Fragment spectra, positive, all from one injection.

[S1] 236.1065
236.107: 100 "C16H14NO+ (precursor)"
144.057: 34 "C10H8O+•"
143.049: 20 "C10H7O+"
93.058: 15 "C6H7N+•"
115.054: 8 "C9H7+"
218.096: 4 "C16H12N+"
158.060: 3 "C10H8NO+"
159.068: 3
92.050: 2 "C6H6N+"
116.062: 1
Annotation?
Ion C16H14NO+, likely [M+H]+ of C16H13NO; structure open. Likely class: Naphthalenes. Elutes at 10.4 min.
Ranked candidates for C16H13NO [M+H]+: 1-anilinonaphthalen-2-ol, Oc1ccc2ccccc2c1Nc1ccccc1, p=0.24; 2-anilinonaphthalen-1-ol, Oc1c(Nc2ccccc2)ccc2ccccc12, p=0.19; 4-anilinonaphthalen-1-ol, Oc1ccc(Nc2ccccc2)c2ccccc12, p=0.04; none of these, p=0.53

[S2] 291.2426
291.243: 100 "C18H31N2O+ (precursor)"
203.179: 11 "C15H23+"
203.089: 6
250.216: 4 "C16H28NO+"
217.104: 4
189.073: 3
149.132: 3 "C11H17+"
95.086: 3 "C7H11+"
205.195: 3 "C15H25+"
109.101: 2 "C8H13+"
Identity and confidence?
Ion formula C18H31N2O+; adduct and structure open. Another ion of the same compound would help confirm this. Elutes at 10.3 min.

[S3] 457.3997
457.401: 100 "C26H53N2O4+ (precursor)"
116.071: 44 "C5H10NO2+"
398.326: 23 "C23H44NO4+"
158.081: 16 "C7H12NO3+"
380.316: 11 "C23H42NO3+"
112.076: 5 "C6H10NO+"
88.076: 3 "C4H10NO+"
129.102: 2 "C6H13N2O+"
83.086: 2 "C6H11+"
81.071: 2 "C6H9+"
Which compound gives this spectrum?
Ion formula C26H53N2O4+; adduct and structure open. Elutes at 10.3 min.

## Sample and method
Source given for the study: environmental samples
MS platform: Q Exactive
Preparation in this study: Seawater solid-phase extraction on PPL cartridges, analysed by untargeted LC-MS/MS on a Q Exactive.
Material: coastal sea water DOM
Extract: PPL solid-phase extraction
Dataset: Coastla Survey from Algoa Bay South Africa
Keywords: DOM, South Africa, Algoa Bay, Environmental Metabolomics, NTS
